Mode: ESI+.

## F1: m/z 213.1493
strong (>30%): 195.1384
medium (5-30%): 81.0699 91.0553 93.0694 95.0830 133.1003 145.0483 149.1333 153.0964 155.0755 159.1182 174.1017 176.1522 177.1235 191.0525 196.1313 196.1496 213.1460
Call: Composition C12H21O3+; not identified further. (p = 0.99). Retention 4.5 min.
Peaks:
- m/z 213.1460 C12H21O3+ (precursor)
- m/z 195.1384 C12H19O2+ loss of H2O
- m/z 149.1333 C11H17+ loss of CH2O2 + H2O
- m/z 133.1003 C10H13+ loss of C2H8O3
- m/z 93.0694 C7H9+
- m/z 91.0553 C7H7+
- m/z 81.0699 C6H9+

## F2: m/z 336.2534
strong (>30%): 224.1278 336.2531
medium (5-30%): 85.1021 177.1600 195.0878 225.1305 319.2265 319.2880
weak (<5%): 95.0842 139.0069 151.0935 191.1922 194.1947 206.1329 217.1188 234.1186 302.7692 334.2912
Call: Composition C20H34NO3+; not identified further. (p = 0.94). Retention 7.6 min.
Peaks:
- m/z 336.2531 C20H34NO3+ (precursor)
- m/z 319.2265 C20H31O3+ loss of NH3
- m/z 224.1278 C12H18NO3+
- m/z 195.0878 C10H13NO3+•
- m/z 85.1021 C6H13+

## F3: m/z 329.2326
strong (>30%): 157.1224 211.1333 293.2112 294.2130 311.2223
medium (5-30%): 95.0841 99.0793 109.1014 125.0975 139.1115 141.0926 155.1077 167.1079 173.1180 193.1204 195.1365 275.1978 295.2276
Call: Ion C18H33O5+, likely [M+H]+ of C18H32O5; structure open. (p = 0.82). Retention 4.8 min.
Peaks:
- m/z 311.2223 C18H31O4+ loss of H2O
- m/z 293.2112 C18H29O3+ loss of 2 H2O
- m/z 211.1333 C12H19O3+
- m/z 173.1180 C9H17O3+
- m/z 157.1224 C9H17O2+
- m/z 155.1077 C9H15O2+
- m/z 139.1115 C9H15O+
- m/z 109.1014 C8H13+

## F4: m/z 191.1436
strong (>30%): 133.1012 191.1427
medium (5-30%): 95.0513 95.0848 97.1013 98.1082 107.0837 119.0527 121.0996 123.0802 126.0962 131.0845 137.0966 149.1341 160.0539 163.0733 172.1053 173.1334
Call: Composition C13H19O+; not identified further. (p = 0.99). Retention 3.3 min.
Peaks:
- m/z 191.1427 C13H19O+ (precursor)
- m/z 173.1334 C13H17+ loss of H2O
- m/z 137.0966 C9H13O+ loss of C4H6
- m/z 133.1012 C10H13+ loss of C3H6O
- m/z 131.0845 C10H11+ loss of C3H8O
- m/z 123.0802 C8H11O+ loss of C5H8
- m/z 97.1013 C7H13+ loss of C6H6O
- m/z 95.0848 C7H11+ loss of C6H8O
Possible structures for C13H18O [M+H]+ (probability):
- 4-(2,6,6-trimethylcyclohex-2-en-1-ylidene)but-3-en-2-one, CC(=O)C=C=C1C(C)=CCCC1(C)C (0.04)
- 3-propan-2-ylidenespiro[4.5]dec-9-en-8-one, CC(C)=C1CCC2(C=CC(=O)CC2)C1 (0.03)
- 4-(2,4,4-trimethylcyclohexa-1,5-dien-1-yl)but-3-en-2-one, CC(=O)C=CC1=C(C)CC(C)(C)C=C1 (0.03)
- none of these (0.90)

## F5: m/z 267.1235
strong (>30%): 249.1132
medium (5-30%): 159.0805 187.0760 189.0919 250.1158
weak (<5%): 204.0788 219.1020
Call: Ion C14H19O5+, likely [M+H]+ of C14H18O5; structure open. (p = 0.94). Retention 3.1 min.
Peaks:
- m/z 249.1132 C14H17O4+ loss of H2O
- m/z 219.1020 C13H15O3+ loss of CH4O2
- m/z 189.0919 C12H13O2+ loss of C2H6O3
- m/z 187.0760 C12H11O2+ loss of C2H8O3
- m/z 159.0805 C11H11O+

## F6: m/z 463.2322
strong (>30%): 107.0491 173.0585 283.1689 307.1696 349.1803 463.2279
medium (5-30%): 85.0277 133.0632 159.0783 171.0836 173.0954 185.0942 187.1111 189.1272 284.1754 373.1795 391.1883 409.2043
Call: Ion C25H35O8+, likely [M+H]+ of C25H34O8; structure open. (p = 0.94). Retention 3.9 min.
Peaks:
- m/z 463.2279 C25H35O8+ (precursor)
- m/z 391.1883 C25H27O4+ loss of H8O4
- m/z 373.1795 C25H25O3+ loss of H10O5
- m/z 349.1803 C23H25O3+
- m/z 284.1754 C19H24O2+•
- m/z 283.1689 C19H23O2+
- m/z 189.1272 C13H17O+
- m/z 187.1111 C13H15O+
- m/z 173.0954 C12H13O+
- m/z 107.0491 C7H7O+
- m/z 85.0277 C4H5O2+
Possible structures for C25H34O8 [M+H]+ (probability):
- OCC1OC(OC(CCCCc2ccc(O)cc2)CCc2ccc(O)cc2)C(O)C(O)C1O (0.10)
- none of these (0.90)

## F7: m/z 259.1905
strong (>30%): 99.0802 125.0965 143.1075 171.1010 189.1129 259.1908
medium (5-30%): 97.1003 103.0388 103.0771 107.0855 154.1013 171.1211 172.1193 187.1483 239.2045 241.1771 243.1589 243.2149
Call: Ion C14H27O4+, likely [M+H]+ of C14H26O4; structure open. (p = 0.77). Retention 5.8 min.
Peaks:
- m/z 259.1908 C14H27O4+ (precursor)
- m/z 243.1589 C13H23O4+ loss of CH4
- m/z 189.1129 C9H17O4+ loss of C5H10
- m/z 187.1483 C14H19+ loss of H8O4
- m/z 171.1010 C9H15O3+ loss of C5H12O
- m/z 143.1075 C8H15O2+
- m/z 125.0965 C8H13O+
- m/z 107.0855 C8H11+
- m/z 103.0388 C4H7O3+
- m/z 99.0802 C6H11O+
- m/z 97.1003 C7H13+

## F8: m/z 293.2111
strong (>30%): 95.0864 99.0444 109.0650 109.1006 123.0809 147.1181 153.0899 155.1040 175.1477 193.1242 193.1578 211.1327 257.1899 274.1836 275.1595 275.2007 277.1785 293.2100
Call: Composition C18H29O3+; not identified further. (p = 0.96). Retention 3.6 min.
Peaks:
- m/z 293.2100 C18H29O3+ (precursor)
- m/z 277.1785 C17H25O3+ loss of CH4
- m/z 275.2007 C18H27O2+ loss of H2O
- m/z 257.1899 C18H25O+ loss of 2 H2O
- m/z 211.1327 C12H19O3+ loss of C6H10
- m/z 193.1578 C13H21O+
- m/z 175.1477 C13H19+
- m/z 123.0809 C8H11O+
- m/z 109.1006 C8H13+
- m/z 109.0650 C7H9O+
- m/z 99.0444 C5H7O2+
- m/z 95.0864 C7H11+

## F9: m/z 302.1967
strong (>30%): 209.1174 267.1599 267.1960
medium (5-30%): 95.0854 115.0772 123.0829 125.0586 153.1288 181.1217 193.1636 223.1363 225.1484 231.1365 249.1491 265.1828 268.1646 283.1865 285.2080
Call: Composition C15H28NO5+; not identified further. (p = 0.97). Retention 3.5 min.
Peaks:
- m/z 267.1599 C15H23O4+ loss of H2O + NH3
- m/z 249.1491 C15H21O3+ loss of 2 H2O + NH3
- m/z 231.1365 C15H19O2+ loss of H9NO3
- m/z 225.1484 C13H21O3+ loss of C2H7NO2
- m/z 209.1174 C12H17O3+ loss of C3H11NO2
- m/z 181.1217 C11H17O2+
- m/z 95.0854 C7H11+

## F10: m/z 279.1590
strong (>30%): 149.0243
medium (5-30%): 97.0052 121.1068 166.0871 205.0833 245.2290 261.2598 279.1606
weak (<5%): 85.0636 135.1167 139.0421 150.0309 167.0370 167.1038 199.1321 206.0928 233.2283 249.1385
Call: Ion C16H23O4+, likely [M+H]+ of C16H22O4; structure open. Likely class: Benzene and substituted derivatives. (p = 1.00). Retention 7.5 min.
Peaks:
- m/z 279.1606 C16H23O4+ (precursor)
- m/z 199.1321 C11H19O3+ loss of C5H4O
- m/z 149.0243 C8H5O3+
- m/z 135.1167 C10H15+
Possible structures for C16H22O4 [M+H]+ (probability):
- Dibutyl phthalate, CCCCOC(=O)c1ccccc1C(=O)OCCCC (0.15)
- Octyl hydrogen phthalate, CCCCCCCCOC(=O)c1ccccc1C(=O)O (0.04)
- Butyl isobutyl phthalate, CCCCOC(=O)c1ccccc1C(=O)OCC(C)C (0.04)
- Diisobutyl phthalate, CC(C)COC(=O)c1ccccc1C(=O)OCC(C)C (0.03)
- none of these (0.74)

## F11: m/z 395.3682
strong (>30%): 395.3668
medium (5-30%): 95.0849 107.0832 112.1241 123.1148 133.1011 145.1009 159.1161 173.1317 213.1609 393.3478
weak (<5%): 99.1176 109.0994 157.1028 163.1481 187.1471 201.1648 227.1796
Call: Composition C29H47+; not identified further. Likely class: Steroids and steroid derivatives. (p = 0.91). Retention 8.8 min.
Peaks:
- m/z 395.3668 C29H47+ (precursor)
- m/z 227.1796 C17H23+
- m/z 201.1648 C15H21+
- m/z 187.1471 C14H19+
- m/z 173.1317 C13H17+
- m/z 163.1481 C12H19+
- m/z 159.1161 C12H15+
- m/z 145.1009 C11H13+
- m/z 133.1011 C10H13+
- m/z 99.1176 C7H15+
- m/z 95.0849 C7H11+
Possible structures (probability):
- Ikshusterol, CCC(CCC(C)C1CCC2C3C(O)C=C4CC(O)CCC4(C)C3CCC12C)C(C)C as [M+H-2H2O]+ (0.08)
- CC=C(CCC(C)C1CCC2C3CC=C4C=CCCC4(C)C3CCC12C)C(C)C as [M+H]+ (0.04)
- none of these (0.88)

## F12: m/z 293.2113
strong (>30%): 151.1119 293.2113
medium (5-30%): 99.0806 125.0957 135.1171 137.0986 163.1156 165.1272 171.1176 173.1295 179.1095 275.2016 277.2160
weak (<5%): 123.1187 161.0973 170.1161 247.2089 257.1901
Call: Composition C18H29O3+; not identified further. (p = 0.99). Retention 6.0 min.
Peaks:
- m/z 293.2113 C18H29O3+ (precursor)
- m/z 275.2016 C18H27O2+ loss of H2O
- m/z 257.1901 C18H25O+ loss of 2 H2O
- m/z 165.1272 C11H17O+
- m/z 151.1119 C10H15O+
- m/z 135.1171 C10H15+
- m/z 125.0957 C8H13O+
- m/z 99.0806 C6H11O+
Possible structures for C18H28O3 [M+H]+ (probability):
- 12,13(S)-EOTrE, CCC=CCC1OC1=CC=CCCCCCCCC(=O)O (0.13)
- none of these (0.87)

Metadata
Listed for the study as a whole: Homo sapiens, environmental samples
Instrument: maXis
Preparation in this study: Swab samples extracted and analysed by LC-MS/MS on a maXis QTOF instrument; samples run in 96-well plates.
Material: house wall surface
Dataset: Amazon skin and environmental samples
Keywords: Amazon, skin, environment
